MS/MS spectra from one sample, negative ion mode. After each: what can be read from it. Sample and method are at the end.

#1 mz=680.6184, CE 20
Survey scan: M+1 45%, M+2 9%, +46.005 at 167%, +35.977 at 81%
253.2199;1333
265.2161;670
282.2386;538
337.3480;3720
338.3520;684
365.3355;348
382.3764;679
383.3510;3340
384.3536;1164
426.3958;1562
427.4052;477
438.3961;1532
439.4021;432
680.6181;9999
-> Likely formula C42H83NO5 ([M-H]-, ion C42H82NO5-). Estimated probability 0.98. tR 343 s.
Peak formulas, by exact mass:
680.6181 C42H82NO5- (precursor)
438.3961 C27H52NO3-
426.3958 C26H52NO3-
383.3510 C24H47O3-
337.3480 C23H45O-
265.2161 C17H29O2-

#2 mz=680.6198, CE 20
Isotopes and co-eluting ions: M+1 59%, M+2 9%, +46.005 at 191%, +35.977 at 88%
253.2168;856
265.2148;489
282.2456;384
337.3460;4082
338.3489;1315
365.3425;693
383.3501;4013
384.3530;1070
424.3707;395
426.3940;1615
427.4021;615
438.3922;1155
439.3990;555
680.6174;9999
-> Likely formula C42H83NO5 ([M-H]-, ion C42H82NO5-). Estimated probability 0.98. tR 339 s.
Peak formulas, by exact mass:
680.6174 C42H82NO5- (precursor)
438.3922 C27H52NO3-
426.3940 C26H52NO3-
383.3501 C24H47O3-
365.3425 C24H45O2-
337.3460 C23H45O-
265.2148 C17H29O2-
253.2168 C16H29O2-

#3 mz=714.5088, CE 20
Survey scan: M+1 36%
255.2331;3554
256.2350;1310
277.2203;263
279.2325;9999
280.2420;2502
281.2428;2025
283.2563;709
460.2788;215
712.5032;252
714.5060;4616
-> Likely formula C39H74NO8P ([M-H]-, ion C39H73NO8P-). Estimated probability 0.98. tR 259 s.
Peak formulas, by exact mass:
279.2325 C18H31O2-
255.2331 C16H31O2-

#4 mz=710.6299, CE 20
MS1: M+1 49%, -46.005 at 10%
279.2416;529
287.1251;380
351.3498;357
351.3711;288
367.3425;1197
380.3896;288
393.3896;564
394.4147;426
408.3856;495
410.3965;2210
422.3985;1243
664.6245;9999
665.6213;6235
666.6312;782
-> Composition C43H84NO6-; not identified further. Estimated probability 1.00. tR 354 s.
Peak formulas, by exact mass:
664.6245 C42H82NO4- (CH2O2 lost)
422.3985 C27H52NO2-
410.3965 C26H52NO2-
408.3856 C26H50NO2-

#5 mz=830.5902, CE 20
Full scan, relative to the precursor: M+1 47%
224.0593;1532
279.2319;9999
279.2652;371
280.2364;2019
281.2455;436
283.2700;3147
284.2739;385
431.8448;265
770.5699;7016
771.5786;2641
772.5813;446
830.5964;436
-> Likely formula C44H84NO8P ([M+HCOO]-, ion C45H85NO10P-). Estimated probability 0.99. tR 280 s.
Peak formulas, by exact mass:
830.5964 C45H85NO10P- (precursor)
770.5699 C43H81NO8P- (C2H4O2 lost)
281.2455 C18H33O2-
279.2319 C18H31O2-
224.0593 C11H13O3P-•

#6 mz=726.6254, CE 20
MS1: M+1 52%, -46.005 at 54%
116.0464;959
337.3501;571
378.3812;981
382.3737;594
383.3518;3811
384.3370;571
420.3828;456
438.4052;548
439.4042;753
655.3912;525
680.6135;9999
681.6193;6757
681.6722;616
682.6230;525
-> Composition C43H84NO7-; not identified further. Estimated probability 1.00. tR 342 s.
Peak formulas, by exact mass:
680.6135 C42H82NO5- (CH2O2 lost)
420.3828 C27H50NO2-
383.3518 C24H47O3-

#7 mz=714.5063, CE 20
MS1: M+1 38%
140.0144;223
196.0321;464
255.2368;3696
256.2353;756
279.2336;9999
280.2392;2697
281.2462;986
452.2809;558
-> Likely formula C39H74NO8P ([M-H]-, ion C39H73NO8P-). Estimated probability 1.00. tR 257 s.
Peak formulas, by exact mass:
281.2462 C18H33O2-
279.2336 C18H31O2-

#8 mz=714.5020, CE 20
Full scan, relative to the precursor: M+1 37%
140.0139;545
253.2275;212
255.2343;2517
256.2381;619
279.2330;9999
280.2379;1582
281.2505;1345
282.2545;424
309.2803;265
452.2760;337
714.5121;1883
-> Likely formula C39H74NO8P ([M-H]-, ion C39H73NO8P-). Estimated probability 0.98. tR 258 s.
Peak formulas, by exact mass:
714.5121 C39H73NO8P- (precursor)
279.2330 C18H31O2-

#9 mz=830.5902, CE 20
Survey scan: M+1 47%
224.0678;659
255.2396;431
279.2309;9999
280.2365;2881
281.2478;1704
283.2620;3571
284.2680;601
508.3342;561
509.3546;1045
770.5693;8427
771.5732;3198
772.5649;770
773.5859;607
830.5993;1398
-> Level 3: PC 36:2 | C44H84NO8P | [M+HCOO]-. tR 280 s.
Peak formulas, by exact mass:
770.5693 C43H81NO8P- (C2H4O2 lost)
283.2620 C18H35O2-
281.2478 C18H33O2-
279.2309 C18H31O2-
224.0678 C7H15NO5P-

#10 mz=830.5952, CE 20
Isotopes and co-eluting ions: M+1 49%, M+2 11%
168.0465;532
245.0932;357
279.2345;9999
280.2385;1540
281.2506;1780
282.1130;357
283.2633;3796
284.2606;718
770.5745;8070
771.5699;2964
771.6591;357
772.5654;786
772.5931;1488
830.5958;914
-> [M+HCOO]- of PC 18:0_18:2, C44H84NO8P (rule-based lipid annotation). tR 278 s.
Peak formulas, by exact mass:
830.5958 C45H85NO10P- (precursor)
771.5699 C43H82NO8P-•
283.2633 C18H35O2-

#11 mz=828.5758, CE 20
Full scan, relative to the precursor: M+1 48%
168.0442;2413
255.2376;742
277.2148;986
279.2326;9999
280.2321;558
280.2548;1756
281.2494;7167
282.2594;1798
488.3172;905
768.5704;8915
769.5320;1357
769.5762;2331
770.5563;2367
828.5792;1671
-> Likely formula C44H82NO8P ([M+HCOO]-, ion C45H83NO10P-). Estimated probability 0.99. tR 258 s.
Peak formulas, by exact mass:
828.5792 C45H83NO10P- (precursor)
769.5320 C43H78O9P- (C2H5NO lost)
281.2494 C18H33O2-
279.2326 C18H31O2-
277.2148 C18H29O2-
168.0442 C11H6NO-

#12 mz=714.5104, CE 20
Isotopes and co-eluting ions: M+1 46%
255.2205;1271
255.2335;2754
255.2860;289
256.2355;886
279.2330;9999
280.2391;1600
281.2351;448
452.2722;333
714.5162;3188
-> Level 3: PE 16:0_18:2 | C39H74NO8P | [M-H]-. tR 256 s.
Peak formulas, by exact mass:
279.2330 C18H31O2-
255.2335 C16H31O2-

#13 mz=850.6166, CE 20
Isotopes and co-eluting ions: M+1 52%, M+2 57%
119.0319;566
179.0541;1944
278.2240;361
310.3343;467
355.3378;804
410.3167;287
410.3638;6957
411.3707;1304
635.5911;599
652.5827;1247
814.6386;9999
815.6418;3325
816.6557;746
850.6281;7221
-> Lipid HexCer 40:1;O4 (C46H89NO10, [M+Cl]-); chains and positions are not fixed. Estimated probability 0.95. tR 291 s.
Peak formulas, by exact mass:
814.6386 C46H88NO10- (HCl lost)
652.5827 C40H78NO5-
635.5911 C42H80ClO-
410.3638 C25H48NO3-
355.3378 C26H43-
179.0541 C6H11O6-

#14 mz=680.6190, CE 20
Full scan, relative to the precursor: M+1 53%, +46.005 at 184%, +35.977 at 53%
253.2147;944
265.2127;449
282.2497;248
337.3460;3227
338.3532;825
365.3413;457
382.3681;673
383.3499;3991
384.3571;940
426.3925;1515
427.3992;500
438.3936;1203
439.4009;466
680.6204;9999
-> Composition C42H82NO5-; not identified further. Estimated probability 1.00. tR 342 s.
Peak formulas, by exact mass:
680.6204 C42H82NO5- (precursor)
438.3936 C27H52NO3-
426.3925 C26H52NO3-
383.3499 C24H47O3-
382.3681 C24H48NO2-
365.3413 C24H45O2-
337.3460 C23H45O-
253.2147 C16H29O2-

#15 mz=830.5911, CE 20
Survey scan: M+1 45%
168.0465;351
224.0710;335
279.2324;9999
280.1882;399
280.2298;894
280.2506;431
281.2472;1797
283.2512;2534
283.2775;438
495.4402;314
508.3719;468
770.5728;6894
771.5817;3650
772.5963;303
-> Likely formula C44H84NO8P ([M+HCOO]-, ion C45H85NO10P-). Class: Glycerophospholipids. Estimated probability 0.95. tR 277 s.
Peak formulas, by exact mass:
508.3719 C26H55NO6P-
281.2472 C18H33O2-
279.2324 C18H31O2-

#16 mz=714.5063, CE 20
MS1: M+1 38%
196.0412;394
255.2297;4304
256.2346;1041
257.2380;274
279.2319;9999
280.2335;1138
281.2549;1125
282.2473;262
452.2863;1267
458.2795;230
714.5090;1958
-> Likely formula C39H74NO8P ([M-H]-, ion C39H73NO8P-). Class: Glycerophospholipids. Estimated probability 0.98. tR 258 s.
Peak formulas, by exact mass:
714.5090 C39H73NO8P- (precursor)
279.2319 C18H31O2-

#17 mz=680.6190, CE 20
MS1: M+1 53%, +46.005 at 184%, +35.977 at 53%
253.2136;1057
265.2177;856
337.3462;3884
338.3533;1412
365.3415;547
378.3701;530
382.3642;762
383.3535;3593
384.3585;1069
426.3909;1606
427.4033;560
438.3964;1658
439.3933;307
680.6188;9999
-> Composition C42H82NO5-; not identified further. Class: Sphingolipids. Estimated probability 1.00. tR 342 s.
Peak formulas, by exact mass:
680.6188 C42H82NO5- (precursor)
438.3964 C27H52NO3-
426.3909 C26H52NO3-
383.3535 C24H47O3-
378.3701 C25H48NO-
365.3415 C24H45O2-
337.3462 C23H45O-
265.2177 C17H29O2-

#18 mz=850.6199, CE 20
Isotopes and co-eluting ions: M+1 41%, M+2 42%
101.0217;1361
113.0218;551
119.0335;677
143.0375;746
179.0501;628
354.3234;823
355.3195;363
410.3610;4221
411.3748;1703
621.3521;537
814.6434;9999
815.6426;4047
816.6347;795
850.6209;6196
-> Lipid HexCer 40:1;O4 (C46H89NO10, [M+Cl]-); chains and positions are not fixed. Estimated probability 0.94. tR 289 s.
Peak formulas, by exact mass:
850.6209 C46H89ClNO10- (precursor)
814.6434 C46H88NO10- (HCl lost)
411.3748 C27H52Cl-
410.3610 C25H48NO3-
179.0501 C13H7O-
119.0335 C4H7O4-

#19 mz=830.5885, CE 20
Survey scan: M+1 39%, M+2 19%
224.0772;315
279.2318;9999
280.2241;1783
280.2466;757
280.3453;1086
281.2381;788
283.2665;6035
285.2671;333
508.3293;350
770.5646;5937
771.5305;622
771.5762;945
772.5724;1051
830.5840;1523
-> Likely formula C44H84NO8P ([M+HCOO]-, ion C45H85NO10P-). Class: Glycerophospholipids. Estimated probability 0.95. tR 281 s.
Peak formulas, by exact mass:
830.5840 C45H85NO10P- (precursor)
770.5646 C43H81NO8P- (C2H4O2 lost)
279.2318 C18H31O2-

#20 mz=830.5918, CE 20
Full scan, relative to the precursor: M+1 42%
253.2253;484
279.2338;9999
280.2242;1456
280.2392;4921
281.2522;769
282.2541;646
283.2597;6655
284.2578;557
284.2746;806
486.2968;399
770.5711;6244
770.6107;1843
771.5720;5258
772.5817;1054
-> Likely formula C44H84NO8P ([M+HCOO]-, ion C45H85NO10P-). Estimated probability 0.97. tR 276 s.
Peak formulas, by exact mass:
772.5817 C43H83NO8P- (C2H2O2 lost)
771.5720 C43H82NO8P-•
770.5711 C43H81NO8P- (C2H4O2 lost)
284.2578 C17H34NO2-
279.2338 C18H31O2-

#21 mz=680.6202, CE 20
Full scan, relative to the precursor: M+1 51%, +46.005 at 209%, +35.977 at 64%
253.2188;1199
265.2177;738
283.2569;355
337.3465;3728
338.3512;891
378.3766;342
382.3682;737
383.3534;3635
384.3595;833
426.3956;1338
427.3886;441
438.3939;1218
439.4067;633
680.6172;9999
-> Likely formula C42H83NO5 ([M-H]-, ion C42H82NO5-). Class: Sphingolipids. Estimated probability 0.97. tR 341 s.
Peak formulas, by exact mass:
680.6172 C42H82NO5- (precursor)
438.3939 C27H52NO3-
426.3956 C26H52NO3-
383.3534 C24H47O3-
382.3682 C24H48NO2-
337.3465 C23H45O-
265.2177 C17H29O2-

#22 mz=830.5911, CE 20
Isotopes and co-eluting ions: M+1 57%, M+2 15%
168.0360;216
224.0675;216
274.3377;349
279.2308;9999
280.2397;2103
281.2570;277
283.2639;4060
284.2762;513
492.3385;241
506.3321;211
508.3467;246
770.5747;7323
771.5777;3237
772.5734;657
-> Lipid: PC 18:0_18:2 (C44H84NO8P, [M+HCOO]-). tR 280 s.
Peak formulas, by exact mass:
283.2639 C18H35O2-
279.2308 C18H31O2-

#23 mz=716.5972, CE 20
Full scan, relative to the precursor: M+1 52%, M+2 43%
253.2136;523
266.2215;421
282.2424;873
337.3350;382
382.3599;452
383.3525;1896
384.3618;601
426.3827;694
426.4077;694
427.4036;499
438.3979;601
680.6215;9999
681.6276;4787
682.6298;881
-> Likely formula C42H83NO5 ([M+Cl]-, ion C42H83ClNO5-). Estimated probability 0.91. tR 343 s.
Peak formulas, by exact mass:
680.6215 C42H82NO5- (HCl lost)
427.4036 C28H56Cl-
426.3827 C27H53ClN-
384.3618 C27H46N-
383.3525 C24H47O3-
282.2424 C17H32NO2-

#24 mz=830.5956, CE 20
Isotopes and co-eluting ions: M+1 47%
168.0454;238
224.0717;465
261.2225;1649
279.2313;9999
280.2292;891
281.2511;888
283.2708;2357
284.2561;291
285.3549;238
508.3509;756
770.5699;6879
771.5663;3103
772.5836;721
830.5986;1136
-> Likely formula C44H84NO8P ([M+HCOO]-, ion C45H85NO10P-). Class: Glycerophospholipids. Estimated probability 0.95. tR 277 s.
Peak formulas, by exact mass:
772.5836 C43H83NO8P- (C2H2O2 lost)
770.5699 C43H81NO8P- (C2H4O2 lost)
279.2313 C18H31O2-
261.2225 C18H29O-
224.0717 C14H10NO2-

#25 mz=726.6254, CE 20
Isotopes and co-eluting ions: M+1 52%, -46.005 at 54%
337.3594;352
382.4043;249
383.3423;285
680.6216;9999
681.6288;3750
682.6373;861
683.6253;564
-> Composition C43H84NO7-; not identified further. Estimated probability 1.00. tR 342 s.
Peak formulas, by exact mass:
682.6373 C42H84NO5- (CO2 lost)
680.6216 C42H82NO5- (CH2O2 lost)

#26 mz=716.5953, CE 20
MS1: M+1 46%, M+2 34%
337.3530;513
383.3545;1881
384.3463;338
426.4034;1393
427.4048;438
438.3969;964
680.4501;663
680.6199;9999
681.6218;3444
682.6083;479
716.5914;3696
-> Likely formula C42H83NO5 ([M+Cl]-, ion C42H83ClNO5-). Estimated probability 0.92. tR 341 s.
Peak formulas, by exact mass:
716.5914 C42H83ClNO5- (precursor)
680.6199 C42H82NO5- (HCl lost)
383.3545 C27H45N-•

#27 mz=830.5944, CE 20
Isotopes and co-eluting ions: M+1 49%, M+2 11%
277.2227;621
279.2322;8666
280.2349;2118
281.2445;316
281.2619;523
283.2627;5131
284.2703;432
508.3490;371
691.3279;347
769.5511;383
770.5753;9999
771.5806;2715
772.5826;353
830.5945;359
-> Fragments are those of a phosphatidylcholine. Mass fits PC 18:0_18:2, C44H84NO8P, as [M+HCOO]-. tR 279 s.
Peak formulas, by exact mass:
830.5945 C45H85NO10P- (precursor)
283.2627 C18H35O2-
279.2322 C18H31O2-

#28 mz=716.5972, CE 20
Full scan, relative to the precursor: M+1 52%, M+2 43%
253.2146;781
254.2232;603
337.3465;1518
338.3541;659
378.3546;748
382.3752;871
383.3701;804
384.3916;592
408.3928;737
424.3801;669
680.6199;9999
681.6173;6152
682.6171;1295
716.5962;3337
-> Likely formula C42H83NO5 ([M+Cl]-, ion C42H83ClNO5-). Estimated probability 0.90. tR 344 s.
Peak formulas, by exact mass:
716.5962 C42H83ClNO5- (precursor)
680.6199 C42H82NO5- (HCl lost)
424.3801 C26H50NO3-
337.3465 C23H45O-
253.2146 C16H29O2-

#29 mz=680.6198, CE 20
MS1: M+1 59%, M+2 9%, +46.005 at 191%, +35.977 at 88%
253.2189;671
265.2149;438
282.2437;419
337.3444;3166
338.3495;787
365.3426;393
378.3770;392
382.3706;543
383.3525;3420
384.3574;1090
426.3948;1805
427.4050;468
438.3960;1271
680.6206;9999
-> Likely formula C42H83NO5 ([M-H]-, ion C42H82NO5-). Class: Sphingolipids. Estimated probability 0.99. tR 340 s.
Peak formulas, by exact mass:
680.6206 C42H82NO5- (precursor)
438.3960 C27H52NO3-
426.3948 C26H52NO3-
383.3525 C24H47O3-
365.3426 C24H45O2-
337.3444 C23H45O-
282.2437 C17H32NO2-
265.2149 C17H29O2-

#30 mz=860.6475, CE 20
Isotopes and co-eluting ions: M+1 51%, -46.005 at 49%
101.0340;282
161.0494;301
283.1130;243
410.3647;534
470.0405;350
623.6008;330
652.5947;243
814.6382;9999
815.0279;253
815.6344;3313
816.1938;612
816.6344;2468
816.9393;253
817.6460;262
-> Composition C47H90NO12-; not identified further. Estimated probability 1.00. tR 289 s.
Peak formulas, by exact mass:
814.6382 C46H88NO10- (CH2O2 lost)
410.3647 C25H48NO3-

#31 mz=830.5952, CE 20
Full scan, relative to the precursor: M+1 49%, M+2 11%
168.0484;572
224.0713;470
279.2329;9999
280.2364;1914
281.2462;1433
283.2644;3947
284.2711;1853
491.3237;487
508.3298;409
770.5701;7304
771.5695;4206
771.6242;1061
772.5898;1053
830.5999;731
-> Fragments are those of a phosphatidylcholine. Mass fits PC 36:2, C44H84NO8P, as [M+HCOO]-. tR 278 s.
Peak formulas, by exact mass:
770.5701 C43H81NO8P- (C2H4O2 lost)
283.2644 C18H35O2-
281.2462 C18H33O2-
279.2329 C18H31O2-
224.0713 C14H10NO2-

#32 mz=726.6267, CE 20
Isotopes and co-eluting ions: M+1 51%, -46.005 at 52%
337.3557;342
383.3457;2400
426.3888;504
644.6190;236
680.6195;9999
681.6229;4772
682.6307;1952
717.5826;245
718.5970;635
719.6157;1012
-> Composition C43H84NO7-; not identified further. Estimated probability 1.00. tR 339 s.
Peak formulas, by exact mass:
682.6307 C42H84NO5- (CO2 lost)
680.6195 C42H82NO5- (CH2O2 lost)

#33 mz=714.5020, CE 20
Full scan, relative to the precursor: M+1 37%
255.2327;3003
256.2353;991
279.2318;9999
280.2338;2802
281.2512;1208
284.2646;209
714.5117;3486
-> Likely formula C39H74NO8P ([M-H]-, ion C39H73NO8P-). Estimated probability 0.99. tR 258 s.
Peak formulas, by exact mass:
714.5117 C39H73NO8P- (precursor)
279.2318 C18H31O2-
255.2327 C16H31O2-

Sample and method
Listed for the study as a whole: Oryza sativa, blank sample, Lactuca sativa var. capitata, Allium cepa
Acquired on: Waters Xevo G2 Q-Tof
Sample metadata: cultivar: Berkeley; tissue: leaf, stem; organism: Lactuca sativa var. capitata; growth med: soil (promix and vermiculite)
Data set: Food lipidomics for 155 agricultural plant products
